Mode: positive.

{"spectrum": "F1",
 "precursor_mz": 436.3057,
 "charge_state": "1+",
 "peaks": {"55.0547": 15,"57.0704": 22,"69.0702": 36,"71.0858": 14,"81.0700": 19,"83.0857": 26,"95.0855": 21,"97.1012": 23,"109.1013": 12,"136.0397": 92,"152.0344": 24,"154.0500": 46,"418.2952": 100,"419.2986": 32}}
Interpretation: The ion is C25H42NO5+. Class: Benzene and substituted derivatives. Confidence 1.00. Eluted at 5.9 min.
Fragment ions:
  m/z 55.0547 C4H7+
  m/z 57.0704 C4H9+
  m/z 69.0702 C5H9+
  m/z 71.0858 C5H11+
  m/z 81.0700 C6H9+
  m/z 83.0857 C6H11+
  m/z 95.0855 C7H11+
  m/z 97.1012 C7H13+
  m/z 109.1013 C8H13+
  m/z 136.0397 C7H6NO2+
  m/z 152.0344 C7H6NO3+
  m/z 154.0500 C7H8NO3+
  m/z 418.2952 C25H40NO4+

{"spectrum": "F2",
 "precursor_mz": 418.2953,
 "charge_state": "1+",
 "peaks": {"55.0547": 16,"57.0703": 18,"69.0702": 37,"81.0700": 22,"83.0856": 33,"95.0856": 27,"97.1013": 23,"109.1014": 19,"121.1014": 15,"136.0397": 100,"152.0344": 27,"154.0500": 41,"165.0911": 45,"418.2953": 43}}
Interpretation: The ion is C25H40NO4+. Class: Benzene and substituted derivatives. Confidence 1.00. May be an in-source fragment of F1. Eluted at 5.9 min.
Fragment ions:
  m/z 55.0547 C4H7+
  m/z 57.0703 C4H9+
  m/z 69.0702 C5H9+
  m/z 81.0700 C6H9+
  m/z 83.0856 C6H11+
  m/z 95.0856 C7H11+
  m/z 97.1013 C7H13+
  m/z 109.1014 C8H13+
  m/z 121.1014 C9H13+
  m/z 136.0397 C7H6NO2+
  m/z 152.0344 C7H6NO3+
  m/z 154.0500 C7H8NO3+
  m/z 165.0911 C10H13O2+
  m/z 418.2953 C25H40NO4+ precursor

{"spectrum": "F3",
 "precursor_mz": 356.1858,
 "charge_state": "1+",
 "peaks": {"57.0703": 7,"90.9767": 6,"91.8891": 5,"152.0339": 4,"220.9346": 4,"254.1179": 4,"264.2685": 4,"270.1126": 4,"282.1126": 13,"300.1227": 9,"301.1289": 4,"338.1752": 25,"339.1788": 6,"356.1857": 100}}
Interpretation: The ion is C21H26NO4+. Confidence 0.99. Eluted at 6.0 min.
Fragment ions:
  m/z 57.0703 C4H9+
  m/z 152.0339 C7H6NO3+
  m/z 254.1179 C16H16NO2+
  m/z 270.1126 C16H16NO3+
  m/z 282.1126 C17H16NO3+
  m/z 300.1227 C17H18NO4+
  m/z 338.1752 C21H24NO3+
  m/z 356.1857 C21H26NO4+ precursor

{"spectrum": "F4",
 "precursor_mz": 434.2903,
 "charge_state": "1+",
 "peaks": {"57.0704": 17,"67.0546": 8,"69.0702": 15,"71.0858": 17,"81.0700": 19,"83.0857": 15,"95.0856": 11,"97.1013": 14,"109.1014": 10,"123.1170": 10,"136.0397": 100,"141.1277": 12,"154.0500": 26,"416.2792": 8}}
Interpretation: The ion is C25H40NO5+. Class: Benzene and substituted derivatives. Confidence 1.00. Eluted at 6.1 min.
Fragment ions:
  m/z 57.0704 C4H9+
  m/z 67.0546 C5H7+
  m/z 69.0702 C5H9+
  m/z 71.0858 C5H11+
  m/z 81.0700 C6H9+
  m/z 83.0857 C6H11+
  m/z 95.0856 C7H11+
  m/z 97.1013 C7H13+
  m/z 109.1014 C8H13+
  m/z 123.1170 C9H15+
  m/z 136.0397 C7H6NO2+
  m/z 141.1277 C9H17O+
  m/z 154.0500 C7H8NO3+
  m/z 416.2792 C25H38NO4+

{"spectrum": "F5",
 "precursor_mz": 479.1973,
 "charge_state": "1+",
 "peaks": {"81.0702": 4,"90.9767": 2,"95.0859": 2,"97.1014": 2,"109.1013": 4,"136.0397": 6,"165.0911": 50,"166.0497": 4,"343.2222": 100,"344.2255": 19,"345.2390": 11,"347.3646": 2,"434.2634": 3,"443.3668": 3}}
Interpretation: Unassigned. Eluted at 6.1 min.

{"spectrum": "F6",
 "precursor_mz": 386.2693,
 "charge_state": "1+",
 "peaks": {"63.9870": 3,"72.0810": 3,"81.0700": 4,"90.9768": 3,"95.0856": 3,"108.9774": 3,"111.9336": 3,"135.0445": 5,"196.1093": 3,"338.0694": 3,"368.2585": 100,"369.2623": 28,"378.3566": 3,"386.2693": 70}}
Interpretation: The ion is C24H36NO3+. Confidence 0.92. Eluted at 6.1 min.
Fragment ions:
  m/z 135.0445 C8H7O2+
  m/z 368.2585 C24H34NO2+
  m/z 386.2693 C24H36NO3+ precursor

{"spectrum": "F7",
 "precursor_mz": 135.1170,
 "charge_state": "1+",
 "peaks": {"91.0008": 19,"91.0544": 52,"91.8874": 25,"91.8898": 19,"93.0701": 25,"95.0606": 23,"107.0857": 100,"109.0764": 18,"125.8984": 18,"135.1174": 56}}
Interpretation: The ion is C10H15+. May be an in-source fragment. Confidence 1.00. Eluted at 6.2 min.
Fragment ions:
  m/z 91.0544 C7H7+
  m/z 93.0701 C7H9+
  m/z 107.0857 C8H11+
  m/z 135.1174 C10H15+ precursor

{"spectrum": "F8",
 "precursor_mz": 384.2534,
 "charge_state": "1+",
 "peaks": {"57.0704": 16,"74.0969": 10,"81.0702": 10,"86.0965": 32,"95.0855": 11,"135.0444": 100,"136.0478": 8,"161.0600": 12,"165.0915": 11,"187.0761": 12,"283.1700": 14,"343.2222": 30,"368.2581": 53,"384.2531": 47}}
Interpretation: [M+H]+ of C24H33NO3: guineensine, CC(C)CNC(=O)C=CC=CCCCCCCC=Cc1ccc2c(c1)OCO2, or an isomer much like it. Confidence 0.94. Eluted at 6.2 min.
Ranked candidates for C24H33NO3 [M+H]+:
  guineensine, CC(C)CNC(=O)C=CC=CCCCCCCC=Cc1ccc2c(c1)OCO2: 0.45
  CCC(C)NC(=O)C=CC=CCCCCCCC=Cc1ccc2c(c1)OCO2: 0.08
  other: 0.47
Fragment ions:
  m/z 57.0704 C4H9+
  m/z 74.0969 C4H12N+
  m/z 81.0702 C6H9+
  m/z 86.0965 C5H12N+
  m/z 95.0855 C7H11+
  m/z 135.0444 C8H7O2+
  m/z 161.0600 C10H9O2+
  m/z 165.0915 C10H13O2+
  m/z 187.0761 C12H11O2+
  m/z 283.1700 C19H23O2+
  m/z 384.2531 C24H34NO3+ precursor

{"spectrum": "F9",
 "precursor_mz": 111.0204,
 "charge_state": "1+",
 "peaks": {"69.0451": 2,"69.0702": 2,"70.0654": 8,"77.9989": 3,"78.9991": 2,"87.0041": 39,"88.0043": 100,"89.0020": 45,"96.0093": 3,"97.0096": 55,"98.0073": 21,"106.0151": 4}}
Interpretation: No confident match or formula. Eluted at 6.2 min.

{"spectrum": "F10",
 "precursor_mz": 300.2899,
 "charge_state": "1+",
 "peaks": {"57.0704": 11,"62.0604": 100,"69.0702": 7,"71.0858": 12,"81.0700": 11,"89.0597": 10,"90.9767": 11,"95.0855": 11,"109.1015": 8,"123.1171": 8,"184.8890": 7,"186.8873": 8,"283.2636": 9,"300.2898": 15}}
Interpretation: N-acylethanolamine; NAE 16:0; C18H37NO2; [M+H]+. Eluted at 6.2 min.
Fragment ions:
  m/z 57.0704 C4H9+
  m/z 62.0604 C2H8NO+
  m/z 69.0702 C5H9+
  m/z 71.0858 C5H11+
  m/z 81.0700 C6H9+
  m/z 95.0855 C7H11+
  m/z 109.1015 C8H13+
  m/z 123.1171 C9H15+
  m/z 283.2636 C18H35O2+
  m/z 300.2898 C18H38NO2+ precursor

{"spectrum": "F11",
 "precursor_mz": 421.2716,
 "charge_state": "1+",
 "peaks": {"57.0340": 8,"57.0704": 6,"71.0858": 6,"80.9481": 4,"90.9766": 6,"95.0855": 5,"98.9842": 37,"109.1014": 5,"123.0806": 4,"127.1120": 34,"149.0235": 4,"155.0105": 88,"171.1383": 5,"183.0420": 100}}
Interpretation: The ion is C21H42O6P+. This ion alone may not settle the call. Confidence 0.92. Eluted at 6.7 min.
Fragment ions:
  m/z 57.0340 C3H5O+
  m/z 57.0704 C4H9+
  m/z 71.0858 C5H11+
  m/z 95.0855 C7H11+
  m/z 98.9842 H4O4P+
  m/z 109.1014 C8H13+
  m/z 127.1120 C8H15O+
  m/z 155.0105 C3H8O5P+
  m/z 171.1383 C10H19O2+
  m/z 183.0420 C5H12O5P+

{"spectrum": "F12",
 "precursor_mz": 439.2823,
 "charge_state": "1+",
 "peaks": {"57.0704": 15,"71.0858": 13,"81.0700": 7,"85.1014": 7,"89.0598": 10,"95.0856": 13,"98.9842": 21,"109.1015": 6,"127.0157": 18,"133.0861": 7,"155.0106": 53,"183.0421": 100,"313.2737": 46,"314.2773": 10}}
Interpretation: Ion C21H44O7P+, likely [M+H]+ of C21H43O7P; structure open. Confidence 0.96. Eluted at 6.7 min.
Ranked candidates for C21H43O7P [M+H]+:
  CCCCCCCCCCCCCCCC(=O)OCC(O)COP(=O)(O)OCC: 0.48
  CCCCCCCCCCCCCCCC(=O)OCC(O)COP(=O)(OC)OC: 0.10
  other: 0.42
Fragment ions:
  m/z 57.0704 C4H9+
  m/z 71.0858 C5H11+
  m/z 81.0700 C6H9+
  m/z 85.1014 C6H13+
  m/z 89.0598 C4H9O2+
  m/z 95.0856 C7H11+
  m/z 98.9842 H4O4P+
  m/z 109.1015 C8H13+
  m/z 127.0157 C2H8O4P+
  m/z 133.0861 C6H13O3+
  m/z 155.0106 C3H8O5P+
  m/z 183.0421 C5H12O5P+
  m/z 313.2737 C19H37O3+

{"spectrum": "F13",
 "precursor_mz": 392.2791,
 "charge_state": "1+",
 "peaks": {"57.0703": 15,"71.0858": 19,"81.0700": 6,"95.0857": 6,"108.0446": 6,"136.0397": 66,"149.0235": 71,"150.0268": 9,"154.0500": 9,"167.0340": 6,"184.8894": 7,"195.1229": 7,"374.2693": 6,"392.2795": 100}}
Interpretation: The ion is C23H38NO4+. Confidence 1.00. Eluted at 6.8 min.
Fragment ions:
  m/z 57.0703 C4H9+
  m/z 71.0858 C5H11+
  m/z 81.0700 C6H9+
  m/z 95.0857 C7H11+
  m/z 108.0446 C6H6NO+
  m/z 136.0397 C7H6NO2+
  m/z 149.0235 C8H5O3+
  m/z 154.0500 C7H8NO3+
  m/z 167.0340 C8H7O4+
  m/z 374.2693 C23H36NO3+
  m/z 392.2795 C23H38NO4+ precursor

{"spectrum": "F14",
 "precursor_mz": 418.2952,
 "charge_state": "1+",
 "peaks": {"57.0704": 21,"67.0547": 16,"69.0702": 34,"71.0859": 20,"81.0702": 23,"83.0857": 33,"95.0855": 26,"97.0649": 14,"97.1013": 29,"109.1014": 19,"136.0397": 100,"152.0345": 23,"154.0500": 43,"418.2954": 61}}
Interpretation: The ion is C25H40NO4+. Class: Benzene and substituted derivatives. Confidence 1.00. Eluted at 6.9 min.
Fragment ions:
  m/z 57.0704 C4H9+
  m/z 67.0547 C5H7+
  m/z 69.0702 C5H9+
  m/z 71.0859 C5H11+
  m/z 81.0702 C6H9+
  m/z 83.0857 C6H11+
  m/z 95.0855 C7H11+
  m/z 97.0649 C6H9O+
  m/z 97.1013 C7H13+
  m/z 109.1014 C8H13+
  m/z 136.0397 C7H6NO2+
  m/z 152.0345 C7H6NO3+
  m/z 154.0500 C7H8NO3+
  m/z 418.2954 C25H40NO4+ precursor

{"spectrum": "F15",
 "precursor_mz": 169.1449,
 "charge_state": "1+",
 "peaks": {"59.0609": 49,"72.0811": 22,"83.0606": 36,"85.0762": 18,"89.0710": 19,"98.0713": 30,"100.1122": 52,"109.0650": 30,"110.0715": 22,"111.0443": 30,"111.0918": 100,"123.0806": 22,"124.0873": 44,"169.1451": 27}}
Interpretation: Ion C8H17N4+, likely [M+H]+ of C8H16N4; structure open. Confidence 0.81. Eluted at 7.2 min.
Fragment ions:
  m/z 59.0609 C2H7N2+
  m/z 72.0811 C4H10N+
  m/z 83.0606 C4H7N2+
  m/z 85.0762 C4H9N2+
  m/z 98.0713 C4H8N3+
  m/z 100.1122 C6H14N+
  m/z 110.0715 C5H8N3+
  m/z 111.0918 C6H11N2+
  m/z 124.0873 C6H10N3+
  m/z 169.1451 C8H17N4+ precursor

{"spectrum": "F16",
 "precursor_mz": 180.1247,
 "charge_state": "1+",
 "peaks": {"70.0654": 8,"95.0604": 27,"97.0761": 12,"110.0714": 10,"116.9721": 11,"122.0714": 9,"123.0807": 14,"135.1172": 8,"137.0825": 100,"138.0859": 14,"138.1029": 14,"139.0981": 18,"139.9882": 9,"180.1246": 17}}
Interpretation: The ion is C8H14N5+. Confidence 0.99. Eluted at 7.3 min.
Fragment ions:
  m/z 70.0654 C4H8N+
  m/z 95.0604 C5H7N2+
  m/z 97.0761 C5H9N2+
  m/z 110.0714 C5H8N3+
  m/z 122.0714 C6H8N3+
  m/z 137.0825 C6H9N4+
  m/z 138.1029 C7H12N3+
  m/z 139.0981 C6H11N4+
  m/z 180.1246 C8H14N5+ precursor

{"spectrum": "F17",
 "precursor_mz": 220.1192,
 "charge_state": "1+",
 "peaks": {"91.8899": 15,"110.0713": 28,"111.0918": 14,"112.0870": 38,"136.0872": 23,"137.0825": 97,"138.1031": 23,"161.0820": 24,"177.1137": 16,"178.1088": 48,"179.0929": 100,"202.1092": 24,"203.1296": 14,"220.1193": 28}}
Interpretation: Ion formula probably C10H14N5O+. Confidence 0.69. Eluted at 7.3 min.
Fragment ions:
  m/z 110.0713 C5H8N3+
  m/z 111.0918 C6H11N2+
  m/z 112.0870 C5H10N3+
  m/z 136.0872 C7H10N3+
  m/z 137.0825 C6H9N4+
  m/z 138.1031 C7H12N3+
  m/z 161.0820 C8H9N4+
  m/z 178.1088 C8H12N5+
  m/z 179.0929 C8H11N4O+
  m/z 202.1092 C10H12N5+
  m/z 220.1193 C10H14N5O+ precursor

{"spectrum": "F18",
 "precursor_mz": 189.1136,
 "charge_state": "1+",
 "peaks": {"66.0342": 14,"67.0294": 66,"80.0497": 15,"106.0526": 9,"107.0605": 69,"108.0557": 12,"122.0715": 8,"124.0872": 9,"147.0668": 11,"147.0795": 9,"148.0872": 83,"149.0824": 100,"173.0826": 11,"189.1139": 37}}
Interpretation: Ion formula probably C10H13N4+. Confidence 0.69. Eluted at 7.5 min.
Fragment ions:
  m/z 66.0342 C4H4N+
  m/z 67.0294 C3H3N2+
  m/z 80.0497 C5H6N+
  m/z 107.0605 C6H7N2+
  m/z 108.0557 C5H6N3+
  m/z 122.0715 C6H8N3+
  m/z 124.0872 C6H10N3+
  m/z 147.0668 C7H7N4+
  m/z 148.0872 C8H10N3+
  m/z 149.0824 C7H9N4+
  m/z 173.0826 C9H9N4+
  m/z 189.1139 C10H13N4+ precursor

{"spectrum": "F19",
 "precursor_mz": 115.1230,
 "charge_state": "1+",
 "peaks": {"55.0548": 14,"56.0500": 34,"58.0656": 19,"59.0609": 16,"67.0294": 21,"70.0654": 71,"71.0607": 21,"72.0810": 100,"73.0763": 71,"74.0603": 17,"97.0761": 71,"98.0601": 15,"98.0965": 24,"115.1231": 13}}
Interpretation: Ion C6H15N2+, likely [M+H]+ of C6H14N2; structure open. Confidence 0.95. Eluted at 7.7 min.
Fragment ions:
  m/z 55.0548 C4H7+
  m/z 56.0500 C3H6N+
  m/z 58.0656 C3H8N+
  m/z 59.0609 C2H7N2+
  m/z 70.0654 C4H8N+
  m/z 71.0607 C3H7N2+
  m/z 72.0810 C4H10N+
  m/z 73.0763 C3H9N2+
  m/z 98.0965 C6H12N+
  m/z 115.1231 C6H15N2+ precursor

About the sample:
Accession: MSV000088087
